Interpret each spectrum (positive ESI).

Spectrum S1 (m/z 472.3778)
79.054(82)[C6H7+]  81.070(426)[C6H9+]
83.086(74)[C6H11+]  91.054(71)[C7H7+]
93.070(202)[C7H9+]  95.085(375)[C7H11+]
105.070(210)[C8H9+]  107.085(326)[C8H11+]
109.065(74)[C7H9O+]  109.101(582)[C8H13+]
113.060(280)[C6H9O2+]  114.063(92)
119.085(222)[C9H11+]  121.101(393)[C9H13+]
123.117(132)[C9H15+]  131.085(94)[C10H11+]
133.101(230)[C10H13+]  135.117(189)[C10H15+]
145.101(189)[C11H13+]  147.117(223)[C11H15+]
149.096(80)[C10H13O+]  149.132(118)[C11H17+]
155.106(124)[C9H15O2+]  159.117(166)[C12H15+]
161.132(117)[C12H17+]  173.117(315)[C9H17O3+]
173.133(120)[C13H17+]  175.148(68)[C13H19+]
187.148(79)[C14H19+]  189.164(289)[C14H21+]
215.180(139)[C16H23+]  217.159(81)[C15H21O+]
280.190(123)[C16H26NO3+ (C14H24 lost)]  436.359(87)[C30H46NO+ (2 H2O lost)]
454.369(209)[C30H48NO2+ (H2O lost)]  472.379(1000)[C30H50NO3+ precursor]
-> Ion formula C30H50NO3+; adduct and structure open. (p = 1.00). Observed at 6.8 min.

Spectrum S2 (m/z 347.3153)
83.085(22)  85.101(151)[C6H13+]
89.060(1000)  97.101(21)
107.070(63)[C4H11O3+]  133.086(203)
151.097(417)[C6H15O4+ (C14H28 lost)]
-> Ion formula C20H43O4+; adduct and structure open. Class: Organooxygen compounds. (p = 1.00). Observed at 6.5 min.

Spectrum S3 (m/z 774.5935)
83.086(47)[C6H11+]  85.101(168)[C6H13+]
87.044(120)[C4H7O2+]  89.060(1000)[C4H9O2+]
97.101(65)[C7H13+]  107.070(25)
111.117(30)  117.091(106)[C6H13O2+]
131.070(36)  133.086(541)[C6H13O3+]
177.112(181)[C8H17O4+]  184.073(45)
221.138(27)  299.295(46)[C19H39O2+]
343.320(20)  447.347(27)
757.562(21)  774.599(28)[C39H84NO13+ precursor]
-> Ion C39H84NO13+, likely [M+NH4]+ of C39H80O13; structure open. Class: Organooxygen compounds. (p = 0.99). Observed at 6.6 min.
Ranked candidates for C39H80O13 [M+NH4]+: CCCCCCCCCCCCCCCOCCOCCOCCOCCOCCOCCOCCOCCOCCOCCOCCOCCO: 0.49 | not listed: 0.51

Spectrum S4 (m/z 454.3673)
79.054(26)[C6H7+]  81.070(153)[C6H9+]
91.054(18)[C7H7+]  93.070(57)[C7H9+]
95.086(95)[C7H11+]  105.070(44)[C8H9+]
107.085(68)[C8H11+]  108.081(16)[C7H10N+]
109.101(47)[C8H13+]  119.086(43)[C9H11+]
121.101(44)[C9H13+]  122.096(44)[C8H12N+]
123.117(26)[C9H15+]  133.065(89)[C9H9O+]
133.101(48)[C10H13+]  134.096(23)[C9H12N+]
135.117(56)[C10H15+]  136.112(20)[C9H14N+]
140.107(16)[C8H14NO+]  145.101(27)[C11H13+]
146.096(20)[C10H12N+]  147.117(41)[C11H15+]
148.112(36)[C10H14N+]  149.132(16)[C11H17+]
159.117(21)[C12H15+]  160.113(20)[C11H14N+]
161.133(22)[C12H17+]  177.091(186)[C11H13O2+]
190.159(29)[C13H20N+]  200.143(16)[C14H18N+]
208.170(150)[C13H22NO+]  218.154(42)[C14H20NO+]
236.165(53)[C14H22NO2+]  378.315(18)[C27H40N+ (C3H8O2 lost)]
436.358(212)[C30H46NO+ (H2O lost)]  454.368(1000)[C30H48NO2+ precursor]
-> Ion formula C30H48NO2+; adduct and structure open. (p = 1.00). Observed at 7.1 min.

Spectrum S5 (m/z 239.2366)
79.054(26)  81.070(578)[C6H9+ (C10H22O lost)]
83.086(360)[C6H11+ (C10H20O lost)]  85.065(34)
85.101(586)[C6H13+ (C10H18O lost)]  89.060(26)
93.070(37)  95.085(1000)[C7H11+ (C9H20O lost)]
97.101(170)[C7H13+ (C9H18O lost)]  109.101(398)[C8H13+ (C8H18O lost)]
111.116(31)  123.117(122)[C9H15+ (C7H16O lost)]
137.133(33)
-> Ion formula C16H31O+; adduct and structure open. Class: Fatty Acyls. (p = 1.00). Observed at 6.7 min.

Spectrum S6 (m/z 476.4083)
79.054(76)[C6H7+]  81.070(491)[C6H9+]
83.086(92)[C6H11+]  93.070(268)[C7H9+]
95.085(449)[C7H11+]  97.101(70)[C7H13+]
105.070(175)[C8H9+]  107.085(430)[C8H11+]
109.101(465)[C8H13+]  119.085(217)[C9H11+]
121.101(356)[C9H13+]  123.117(190)[C9H15+]
125.096(116)[C8H13O+]  127.112(82)[C8H15O+]
131.085(67)[C10H11+]  133.101(209)[C10H13+]
135.117(292)[C10H15+]  137.132(93)[C10H17+]
143.107(92)[C8H15O2+]  145.101(155)[C11H13+]
147.117(282)[C11H15+]  149.132(239)[C11H17+]
157.101(65)[C12H13+]  159.117(197)[C12H15+]
161.132(160)[C12H17+]  163.148(76)[C12H19+]
173.132(123)[C13H17+]  175.148(136)[C13H19+]
177.164(68)[C13H21+]  187.148(100)[C14H19+]
189.164(101)[C14H21+]  199.148(63)[C15H19+]
201.164(138)[C15H21+]  203.179(91)[C15H23+]
215.179(71)[C16H23+]  309.278(1000)[C20H37O2+ (C10H17NO lost)]
-> Ion formula C30H54NO3+; adduct and structure open. (p = 0.99). Observed at 6.8 min.

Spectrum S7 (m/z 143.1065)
79.018(453)  79.054(57)[C6H7+ (C2H8O2 lost)]
81.070(81)[C6H9+ (C2H6O2 lost)]  83.049(142)[C5H7O+ (C3H8O lost)]
83.086(213)[C6H11+ (C2H4O2 lost)]  85.065(758)[C5H9O+ (C3H6O lost)]
88.023(165)  97.065(38)
97.101(433)[C7H13+ (CH2O2 lost)]  98.060(151)
101.071(109)  107.086(1000)[C8H11+ (2 H2O lost)]
118.967(45)  125.096(622)[C8H13O+ (H2O lost)]
126.055(67)  128.062(32)
143.107(284)[C8H15O2+ precursor]
-> Ion formula C8H15O2+; adduct and structure open. (p = 1.00). Observed at 6.5 min.

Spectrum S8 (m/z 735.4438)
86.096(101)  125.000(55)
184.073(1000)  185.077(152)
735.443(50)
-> Not annotated. Observed at 6.9 min.

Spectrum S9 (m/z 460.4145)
79.054(113)[C6H7+]  81.070(1000)[C6H9+]
83.086(196)[C6H11+]  91.054(95)[C7H7+]
93.070(387)[C7H9+]  95.085(954)[C7H11+]
97.101(128)[C7H13+]  105.070(267)[C8H9+]
107.085(550)[C8H11+]  109.101(807)[C8H13+]
119.085(539)[C9H11+]  121.101(520)[C9H13+]
123.117(378)[C9H15+]  131.086(106)[C10H11+]
133.101(331)[C10H13+]  135.117(430)[C10H15+]
137.132(250)[C10H17+]  145.101(198)[C11H13+]
147.117(359)[C11H15+]  149.132(390)[C11H17+]
159.117(246)[C12H15+]  161.132(249)[C12H17+]
163.148(195)[C12H19+]  173.132(184)[C13H17+]
175.148(244)[C13H19+]  177.164(149)[C13H21+]
186.127(109)[C13H16N+]  187.135(118)[C13H17N+•]
187.148(136)[C14H19+]  189.164(143)[C14H21+]
191.179(280)[C14H23+]  201.164(191)[C15H21+]
215.179(135)[C16H23+]  217.195(150)[C16H25+]
257.226(99)[C19H29+]  407.367(96)[C30H47+ (2 H2O + NH3 lost)]
-> Ion C30H54NO2+, likely [M+NH4]+ of C30H50O2; structure open. Class: Prenol lipids. (p = 0.94). Observed at 7.1 min.
Ranked candidates for C30H50O2 [M+NH4]+: diepoxysqualene, CC(=CCCC=C(C)CCC=C(C)CCC1OC1(C)C)CCC=C(C)CCC1OC1(C)C: 0.20 | CC(=CCCC=C(C)CCC1OC1(C)C)CCC=C(C)CCC=C(C)CCC1OC1(C)C: 0.03 | not listed: 0.77

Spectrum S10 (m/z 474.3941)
79.054(142)[C6H7+]  81.070(803)[C6H9+]
83.086(156)[C6H11+]  93.070(489)[C7H9+]
95.085(809)[C7H11+]  97.065(568)[C6H9O+]
105.070(394)[C8H9+]  107.085(745)[C8H11+]
109.101(1000)[C8H13+]  119.085(396)[C9H11+]
121.101(629)[C9H13+]  123.117(299)[C9H15+]
125.096(243)[C8H13O+]  131.086(183)[C10H11+]
133.101(665)[C10H13+]  135.117(453)[C10H15+]
137.096(131)[C9H13O+]  145.101(379)[C11H13+]
147.117(480)[C11H15+]  149.132(297)[C11H17+]
157.101(185)[C12H13+]  159.117(441)[C12H15+]
161.133(217)[C12H17+]  171.117(149)[C13H15+]
173.132(256)[C13H17+]  175.148(190)[C13H19+]
177.164(156)[C13H21+]  185.133(137)[C14H17+]
187.148(215)[C14H19+]  189.164(142)[C14H21+]
199.148(214)[C15H19+]  201.164(398)[C15H21+]
215.179(134)[C16H23+]  311.294(134)[C20H39O2+ (C10H13NO lost)]
439.345(152)  447.348(141)
-> Ion formula C30H52NO3+; adduct and structure open. Class: Prenol lipids. (p = 1.00). Observed at 7.1 min.

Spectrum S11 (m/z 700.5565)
81.070(41)[C6H9+]  83.086(43)[C6H11+]
85.101(198)[C6H13+]  87.044(121)[C4H7O2+]
89.060(1000)[C4H9O2+]  93.070(21)
95.085(46)[C7H11+]  97.101(84)[C7H13+]
107.070(25)  107.086(47)[C8H11+]
117.091(136)[C6H13O2+]  119.086(41)[C9H11+]
131.071(48)[C6H11O3+]  133.086(598)[C6H13O3+]
177.112(194)[C8H17O4+]  221.138(23)
313.310(22)  447.346(38)
683.532(49)[C36H75O11+ (NH3 lost)]
-> Ion C36H78NO11+, likely [M+NH4]+ of C36H74O11; structure open. Class: Organooxygen compounds. (p = 0.96). Observed at 6.9 min.
Ranked candidates for C36H74O11 [M+NH4]+: CCCCCCCCCCCCCCCCOCCOCCOCCOCCOCCOCCOCCOCCOCCOCCO: 0.50 | not listed: 0.50

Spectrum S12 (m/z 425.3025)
81.070(804)[C6H9+]  83.086(241)[C6H11+]
93.070(385)[C7H9+]  95.086(897)[C7H11+]
97.101(152)[C7H13+]  105.070(265)[C8H9+]
107.085(553)[C8H11+]  109.101(1000)[C8H13+]
111.117(131)[C8H15+]  119.086(419)[C9H11+]
121.101(606)[C9H13+]  123.117(480)[C9H15+]
127.112(198)[C8H15O+]  133.101(323)[C10H13+]
135.117(548)[C10H15+]  137.132(239)[C10H17+]
145.101(210)[C11H13+]  147.117(403)[C11H15+]
149.132(521)[C11H17+]  159.117(256)[C12H15+]
161.132(301)[C12H17+]  163.148(247)[C12H19+]
173.133(217)[C13H17+]  175.148(235)[C13H19+]
177.164(252)[C13H21+]  187.148(201)[C14H19+]
189.164(198)[C14H21+]  191.179(167)[C14H23+]
201.164(186)[C15H21+]  203.179(321)[C15H23+]
215.179(174)[C16H23+]  217.195(173)[C16H25+]
229.195(144)[C17H25+ (C11H16O3 lost)]  339.190(148)
407.365(176)  425.302(867)[C28H41O3+ precursor]
-> Ion formula C28H41O3+; adduct and structure open. (p = 0.97). Observed at 6.6 min.

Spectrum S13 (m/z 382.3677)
81.070(611)[C6H9+]  83.086(798)[C6H11+]
85.101(278)[C6H13+]  93.070(76)[C7H9+]
95.086(683)[C7H11+]  97.101(1000)[C7H13+]
107.086(120)[C8H11+]  109.101(343)[C8H13+]
111.117(595)[C8H15+]  116.071(121)[C5H10NO2+]
121.101(186)[C9H13+]  123.117(220)[C9H15+]
125.132(214)[C9H17+]  133.101(96)[C10H13+]
135.117(193)[C10H15+]  137.133(137)[C10H17+]
139.112(77)[C9H15O+]  139.148(64)[C10H19+]
147.117(116)[C11H15+]  149.133(121)[C11H17+]
155.143(124)[C10H19O+]  161.133(95)[C12H17+]
163.148(87)[C12H19+]  165.128(65)[C11H17O+]
175.148(76)[C13H19+]  179.143(72)[C12H19O+]
189.164(89)[C14H21+ (C10H27NO2 lost)]  193.159(65)[C13H21O+ (C11H27NO lost)]
214.253(77)[C14H32N+ (C10H16O2 lost)]  329.320(161)[C24H41+ (2 H2O + NH3 lost)]
336.268(169)  337.347(105)[C23H45O+ (CH3NO lost)]
347.331(528)[C24H43O+ (H2O + NH3 lost)]  364.321(99)
365.342(219)[C24H45O2+ (NH3 lost)]  382.368(356)[C24H48NO2+ precursor]
-> Ion formula C24H48NO2+; adduct and structure open. (p = 0.98). Observed at 6.8 min.

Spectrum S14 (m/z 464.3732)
79.054(38)  81.070(199)[C6H9+]
93.070(88)[C7H9+]  95.085(173)[C7H11+]
97.065(43)[C6H9O+]  97.101(62)[C7H13+]
107.085(50)[C8H11+]  109.065(90)[C7H9O+]
109.101(86)[C8H13+]  111.117(35)
121.065(43)[C8H9O+]  121.101(217)[C9H13+]
123.117(72)[C9H15+]  131.085(29)
133.101(34)  135.080(28)
135.117(41)[C10H15+]  137.132(35)
139.112(249)[C9H15O+]  147.117(34)
149.096(257)[C10H13O+]  149.132(28)
151.112(60)[C10H15O+]  163.112(114)[C11H15O+]
185.117(44)[C10H17O3+]  203.128(242)[C10H19O4+]
243.211(45)[C18H27+]  247.205(402)[C17H27O+]
261.221(145)[C18H29O+]  279.231(1000)[C18H31O2+ (C10H19NO2 lost)]
297.242(166)[C18H33O3+ (C10H17NO lost)]  297.278(65)[C19H37O2+ (C9H13NO2 lost)]
299.200(42)  317.211(67)
411.325(28)  429.336(99)[C28H45O3+ (H2O + NH3 lost)]
-> Ion formula C28H50NO4+; adduct and structure open. (p = 0.97). Observed at 6.9 min.

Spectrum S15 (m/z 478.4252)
79.054(129)[C6H7+]  81.070(925)[C6H9+]
83.086(154)[C6H11+]  93.070(504)[C7H9+]
95.085(823)[C7H11+]  97.101(101)[C7H13+]
105.070(302)[C8H9+]  107.085(724)[C8H11+]
109.101(1000)[C8H13+]  119.085(460)[C9H11+]
121.101(614)[C9H13+]  123.117(382)[C9H15+]
125.096(107)[C8H13O+]  127.112(215)[C8H15O+]
131.085(173)[C10H11+]  133.101(339)[C10H13+]
135.117(750)[C10H15+]  137.096(174)[C9H13O+]
137.132(201)[C10H17+]  145.101(260)[C11H13+]
147.117(428)[C11H15+]  149.132(462)[C11H17+]
159.117(276)[C12H15+]  161.133(301)[C12H17+]
163.148(182)[C12H19+]  173.132(207)[C13H17+]
175.148(226)[C13H19+]  177.164(170)[C13H21+]
187.148(161)[C14H19+]  189.164(247)[C14H21+]
191.179(136)[C14H23+]  201.164(141)[C15H21+]
203.179(183)[C15H23+]  215.180(146)[C16H23+]
217.195(146)[C16H25+]  279.232(114)[C18H31O2+ (C12H25NO lost)]
-> Ion C30H56NO3+, likely [M+NH4]+ of C30H52O3; structure open. Class: Prenol lipids. (p = 0.96). Observed at 6.5 min.
Ranked candidates for C30H52O3 [M+NH4]+: Protopanaxadiol, CC(C)=CCCC(C)(O)C1CCC2(C)C1C(O)CC1C3(C)CCC(O)C(C)(C)C3CCC12C: 0.11 | Cycloartane-3,24,25-triol, CC(CCC(O)C(C)(C)O)C1CCC2(C)C3CCC4C(C)(C)C(O)CCC45CC35CCC12C: 0.06 | CC(=CCCC=C(C)CCC1C2(C)CCC(O2)C1(C)C)CCC=C(C)CCC(O)C(C)(C)O: 0.04 | Panaxadiol, CC1(C)CCCC(C)(C2CCC3(C)C2C(O)CC2C4(C)CCC(O)C(C)(C)C4CCC23C)O1: 0.04 | not listed: 0.75

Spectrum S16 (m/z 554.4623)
81.070(33)  83.086(42)[C6H11+]
85.101(173)[C6H13+]  87.044(40)[C4H7O2+]
89.060(1000)  93.070(20)
95.085(29)  97.101(47)[C7H13+]
99.117(27)  107.070(21)
107.086(22)  111.117(30)
117.091(35)  133.086(636)
177.112(186)  211.242(24)
221.138(37)  236.237(54)[C16H30N+]
239.148(29)  250.253(40)[C17H32N+]
252.268(26)  264.268(348)[C18H34N+]
277.216(23)  278.284(58)[C19H36N+]
282.279(37)  283.174(33)
299.294(37)  327.201(168)[C14H31O8+]
343.319(24)  447.348(26)
488.447(32)  518.456(24)
536.469(42)  537.436(95)[C29H61O8+ (NH3 lost)]
-> Ion formula C29H64NO8+; adduct and structure open. (p = 1.00). Observed at 6.7 min.

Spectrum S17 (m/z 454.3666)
79.054(38)  81.070(212)[C6H9+]
91.054(35)  93.070(87)[C7H9+]
95.085(122)[C7H11+]  105.070(128)[C8H9+]
107.085(100)[C8H11+]  109.101(78)[C8H13+]
119.085(101)[C9H11+]  120.081(94)[C8H10N+]
121.101(77)[C9H13+]  123.117(28)
131.085(41)[C10H11+]  133.101(126)[C10H13+]
134.097(25)  135.117(36)
145.101(48)[C11H13+]  147.117(187)[C11H15+]
148.112(26)  155.106(23)
159.117(26)  160.112(39)
166.086(51)[C9H12NO2+]  173.133(22)
186.128(38)  200.142(23)
214.159(29)  228.175(61)[C16H22N+]
240.174(33)  264.268(88)[C18H34N+ (C12H14O2 lost)]
282.221(37)  296.237(30)
312.266(24)  350.284(56)[C25H36N+ (C5H12O2 lost)]
418.346(21)  436.357(1000)[C30H46NO+ (H2O lost)]
-> Ion formula C30H48NO2+; adduct and structure open. (p = 1.00). Observed at 6.5 min.

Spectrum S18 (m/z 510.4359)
81.070(21)  83.086(31)
85.101(144)[C6H13+]  87.044(25)
89.060(1000)  95.086(27)
97.101(42)[C7H13+]  107.070(25)
111.117(20)  133.086(616)
177.112(201)  195.123(37)
236.201(92)[C15H26NO+]  239.149(32)
283.175(263)[C12H27O7+]  299.294(39)
447.346(28)  493.410(157)[C27H57O7+ (NH3 lost)]
-> Ion C27H60NO7+, likely [M+NH4]+ of C27H56O7; structure open. Class: Organooxygen compounds. (p = 0.98). Observed at 6.7 min.
Ranked candidates for C27H56O7 [M+NH4]+: CCCCCCCCCCCCCCCOCCOCCOCCOCCOCCOCCO: 0.50 | not listed: 0.50

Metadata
Organism or sample type: Homo sapiens
Acquired on: Q Exactive
Preparation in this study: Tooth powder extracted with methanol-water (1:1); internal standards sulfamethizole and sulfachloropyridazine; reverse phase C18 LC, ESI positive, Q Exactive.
Extract: methanol-water (1:1)
Clinical group: no disease reported
Method: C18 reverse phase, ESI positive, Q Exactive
Material: tooth powder
Project: phase2 1000 teeth
Keywords: Teeth, Stains
